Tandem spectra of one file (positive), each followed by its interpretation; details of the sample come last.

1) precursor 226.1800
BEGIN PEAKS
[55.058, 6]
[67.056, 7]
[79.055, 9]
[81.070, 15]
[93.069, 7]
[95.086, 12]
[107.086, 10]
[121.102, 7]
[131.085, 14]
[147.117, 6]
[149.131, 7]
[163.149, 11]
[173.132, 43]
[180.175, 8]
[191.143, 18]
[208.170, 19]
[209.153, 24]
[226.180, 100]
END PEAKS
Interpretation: Composition C13H24NO2+; not identified further. RT 194 s.
Peak assignments: 79.055 C6H7+ | 81.070 C6H9+ | 93.069 C7H9+ | 95.086 C7H11+ | 107.086 C8H11+ | 121.102 C9H13+ | 131.085 C10H11+ (C3H13NO2 lost) | 147.117 C11H15+ (C2H9NO2 lost) | 163.149 C12H19+ (CH5NO2 lost) | 173.132 C13H17+ (2 H2O + NH3 lost) | 180.175 C12H22N+ (CH2O2 lost) | 191.143 C13H19O+ (H2O + NH3 lost) | 208.170 C13H22NO+ (H2O lost) | 209.153 C13H21O2+ (NH3 lost) | 226.180 precursor

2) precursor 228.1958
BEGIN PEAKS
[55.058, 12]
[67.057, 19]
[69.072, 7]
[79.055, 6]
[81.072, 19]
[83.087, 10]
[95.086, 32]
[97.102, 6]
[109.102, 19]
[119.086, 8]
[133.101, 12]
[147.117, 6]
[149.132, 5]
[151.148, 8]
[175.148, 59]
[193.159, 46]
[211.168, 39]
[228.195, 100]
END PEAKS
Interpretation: Composition C13H26NO2+; not identified further. Class: Fatty Acyls. RT 180 s.
Peak assignments: 79.055 C6H7+ | 95.086 C7H11+ | 109.102 C8H13+ | 119.086 C9H11+ | 133.101 C10H13+ (C3H13NO2 lost) | 147.117 C11H15+ (C2H11NO2 lost) | 149.132 C11H17+ (C2H9NO2 lost) | 151.148 C11H19+ (C2H7NO2 lost) | 175.148 C13H19+ (2 H2O + NH3 lost) | 193.159 C13H21O+ (H2O + NH3 lost) | 211.168 C13H23O2+ (NH3 lost) | 228.195 precursor

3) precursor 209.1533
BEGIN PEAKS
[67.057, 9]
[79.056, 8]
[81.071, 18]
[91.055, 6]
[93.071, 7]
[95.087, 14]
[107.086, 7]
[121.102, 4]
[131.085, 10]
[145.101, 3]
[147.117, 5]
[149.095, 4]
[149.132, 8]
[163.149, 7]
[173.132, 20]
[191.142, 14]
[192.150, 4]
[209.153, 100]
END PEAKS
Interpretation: Composition C13H21O2+; not identified further. RT 179 s.
Peak assignments: 81.071 C6H9+ | 93.071 C7H9+ | 107.086 C8H11+ | 121.102 C9H13+ (C4H8O2 lost) | 131.085 C10H11+ (C3H10O2 lost) | 145.101 C11H13+ (C2H8O2 lost) | 147.117 C11H15+ (C2H6O2 lost) | 149.095 C10H13O+ (C3H8O lost) | 149.132 C11H17+ (C2H4O2 lost) | 163.149 C12H19+ (CH2O2 lost) | 173.132 C13H17+ (2 H2O lost) | 191.142 C13H19O+ (H2O lost) | 192.150 C13H20O+• | 209.153 precursor

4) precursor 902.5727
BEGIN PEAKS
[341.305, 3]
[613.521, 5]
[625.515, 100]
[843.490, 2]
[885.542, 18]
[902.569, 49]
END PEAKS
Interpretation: phosphatidylinositol; PI 38:5; C47H81O13P; [M+NH4]+. RT 338 s.
Peak assignments: 613.521 C40H69O4+ | 902.569 precursor

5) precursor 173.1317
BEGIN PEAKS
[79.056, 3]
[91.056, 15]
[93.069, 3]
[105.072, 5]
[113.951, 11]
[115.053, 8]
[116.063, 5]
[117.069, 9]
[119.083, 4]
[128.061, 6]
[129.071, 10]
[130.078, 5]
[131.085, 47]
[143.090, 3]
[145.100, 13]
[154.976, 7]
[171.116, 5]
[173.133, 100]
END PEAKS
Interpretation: Composition C13H17+; not identified further. RT 194 s.
Peak assignments: 93.069 C7H9+ (C6H8 lost) | 115.053 C9H7+ (C4H10 lost) | 116.063 C9H8+• | 117.069 C9H9+ (C4H8 lost) | 131.085 C10H11+ (C3H6 lost) | 145.100 C11H13+ (C2H4 lost) | 173.133 precursor

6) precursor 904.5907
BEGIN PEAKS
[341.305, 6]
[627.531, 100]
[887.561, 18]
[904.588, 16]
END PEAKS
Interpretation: C47H87NO13P+; most likely C47H83O13P as [M+NH4]+. No structure assigned. Class: Glycerophospholipids. RT 359 s.
Peak assignments: 341.305 C21H41O3+ | 627.531 C41H71O4+ | 887.561 C47H84O13P+ (NH3 lost) | 904.588 precursor

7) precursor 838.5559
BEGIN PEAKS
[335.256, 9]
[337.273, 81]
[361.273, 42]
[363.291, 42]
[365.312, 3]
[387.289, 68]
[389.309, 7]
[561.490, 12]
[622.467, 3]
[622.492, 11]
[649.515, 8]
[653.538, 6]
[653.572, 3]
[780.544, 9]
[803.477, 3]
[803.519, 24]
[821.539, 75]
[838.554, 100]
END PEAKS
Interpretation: Composition C46H81NO10P+; not identified further. Class: Glycerophospholipids. RT 294 s.
Peak assignments: 335.256 C21H35O3+ | 337.273 C21H37O3+ | 361.273 C23H37O3+ | 387.289 C25H39O3+ | 653.572 C40H77O6+ | 803.519 C46H76O9P+ (H2O + NH3 lost) | 838.554 precursor

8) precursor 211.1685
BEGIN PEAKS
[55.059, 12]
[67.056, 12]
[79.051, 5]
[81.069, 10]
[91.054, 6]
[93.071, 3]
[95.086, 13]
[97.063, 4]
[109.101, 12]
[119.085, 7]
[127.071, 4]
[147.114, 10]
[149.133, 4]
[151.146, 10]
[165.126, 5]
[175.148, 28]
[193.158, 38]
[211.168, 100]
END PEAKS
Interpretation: Composition C13H23O2+; not identified further. RT 179 s.
Peak assignments: 81.069 C6H9+ | 91.054 C7H7+ | 95.086 C7H11+ | 109.101 C8H13+ | 149.133 C11H17+ (C2H6O2 lost) | 165.126 C11H17O+ (C2H6O lost) | 175.148 C13H19+ (2 H2O lost) | 193.158 C13H21O+ (H2O lost) | 211.168 precursor

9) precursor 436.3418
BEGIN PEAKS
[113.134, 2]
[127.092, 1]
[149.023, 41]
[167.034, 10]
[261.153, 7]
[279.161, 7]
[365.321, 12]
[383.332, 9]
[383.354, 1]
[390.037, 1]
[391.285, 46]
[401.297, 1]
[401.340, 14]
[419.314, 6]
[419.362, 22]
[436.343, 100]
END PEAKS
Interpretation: Composition C26H46NO4+; not identified further. Class: Benzene and substituted derivatives. RT 214 s.
Peak assignments: 149.023 C8H5O3+ | 167.034 C8H7O4+ | 279.161 C16H23O4+ | 391.285 C24H39O4+ (C2H7N lost) | 419.314 C26H43O4+ (NH3 lost) | 436.343 precursor
Chance of each structure for C26H42O4 [M+NH4]+: 2-octadecoxycarbonylbenzoic acid, CCCCCCCCCCCCCCCCCCOC(=O)c1ccccc1C(=O)O: 0.16 | Dinonyl phthalate, CCCCCCCCCOC(=O)c1ccccc1C(=O)OCCCCCCCCC: 0.11 | Octyl decyl phthalate, CCCCCCCCCCOC(=O)c1ccccc1C(=O)OCCCCCCCC: 0.08 | 1-O-heptyl 2-O-undecyl benzene-1,2-dicarboxylate, CCCCCCCCCCCOC(=O)c1ccccc1C(=O)OCCCCCCC: 0.04 | none of these: 0.61

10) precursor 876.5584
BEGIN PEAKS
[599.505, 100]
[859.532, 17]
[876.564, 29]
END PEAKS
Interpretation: [M+NH4]+ of PI 36:4, C45H79O13P (rule-based lipid annotation). Only the total of carbons and double bonds is known. RT 305 s.
Peak assignments: 599.505 C39H67O4+ | 859.532 C45H80O13P+ (NH3 lost) | 876.564 precursor

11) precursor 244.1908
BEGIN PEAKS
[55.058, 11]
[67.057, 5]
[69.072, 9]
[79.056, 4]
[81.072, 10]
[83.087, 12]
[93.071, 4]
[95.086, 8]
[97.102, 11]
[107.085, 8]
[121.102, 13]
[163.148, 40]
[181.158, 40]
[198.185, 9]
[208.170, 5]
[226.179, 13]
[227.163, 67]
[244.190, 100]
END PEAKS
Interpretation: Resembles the [M+H]+ spectrum of Brassylic acid (O=C(O)CCCCCCCCCCCC(=O)O, m/z 245.1747); the precursor differs by +HN -O. Formula C13H25NO3, [M+H]+. Suggests O replaced by NH (such as acid to amide). The link is tentative. RT 195 s.
Peak assignments: 95.086 C7H11+ | 97.102 C7H13+ | 107.085 C8H11+ | 121.102 C9H13+ | 163.148 C12H19+ (CH7NO3 lost) | 181.158 C12H21O+ (CH5NO2 lost) | 198.185 C12H24NO+ (CH2O2 lost) | 208.170 C13H22NO+ (2 H2O lost) | 226.179 C13H24NO2+ (H2O lost) | 227.163 C13H23O3+ (NH3 lost) | 244.190 precursor

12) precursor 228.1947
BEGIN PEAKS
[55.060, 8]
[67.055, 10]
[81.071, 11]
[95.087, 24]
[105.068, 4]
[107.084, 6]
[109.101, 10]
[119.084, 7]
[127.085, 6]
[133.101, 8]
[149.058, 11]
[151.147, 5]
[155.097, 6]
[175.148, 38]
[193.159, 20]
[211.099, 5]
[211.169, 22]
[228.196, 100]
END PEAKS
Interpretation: Composition C13H26NO2+; not identified further. Class: Fatty Acyls. RT 142 s.
Peak assignments: 67.055 C5H7+ | 109.101 C8H13+ | 133.101 C10H13+ (C3H13NO2 lost) | 175.148 C13H19+ (2 H2O + NH3 lost) | 193.159 C13H21O+ (H2O + NH3 lost) | 211.169 C13H23O2+ (NH3 lost) | 228.196 precursor

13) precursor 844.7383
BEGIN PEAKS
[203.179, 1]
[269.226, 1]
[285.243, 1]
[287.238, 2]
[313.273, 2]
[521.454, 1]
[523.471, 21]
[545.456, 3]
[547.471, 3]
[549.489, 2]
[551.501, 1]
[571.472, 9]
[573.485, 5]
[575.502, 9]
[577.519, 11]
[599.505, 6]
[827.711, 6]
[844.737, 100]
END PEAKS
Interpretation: [M+NH4]+ of TG 50:4, C53H94O6 (rule-based lipid annotation). RT 603 s.
Peak assignments: 269.226 C20H29+ | 285.243 C17H33O3+ | 287.238 C20H31O+ | 313.273 C19H37O3+ | 521.454 C33H61O4+ | 523.471 C33H63O4+ | 545.456 C35H61O4+ | 547.471 C35H63O4+ | 549.489 C35H65O4+ | 551.501 C35H67O4+ | 571.472 C37H63O4+ | 573.485 C37H65O4+ | 575.502 C37H67O4+ | 577.519 C37H69O4+ | 599.505 C39H67O4+ | 827.711 C53H95O6+ (NH3 lost) | 844.737 precursor

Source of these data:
Organism: Homo sapiens
This injection: genotype: ACADM knockdown (shACADM4); strain: GSC 8-11; material: cultured cells
Data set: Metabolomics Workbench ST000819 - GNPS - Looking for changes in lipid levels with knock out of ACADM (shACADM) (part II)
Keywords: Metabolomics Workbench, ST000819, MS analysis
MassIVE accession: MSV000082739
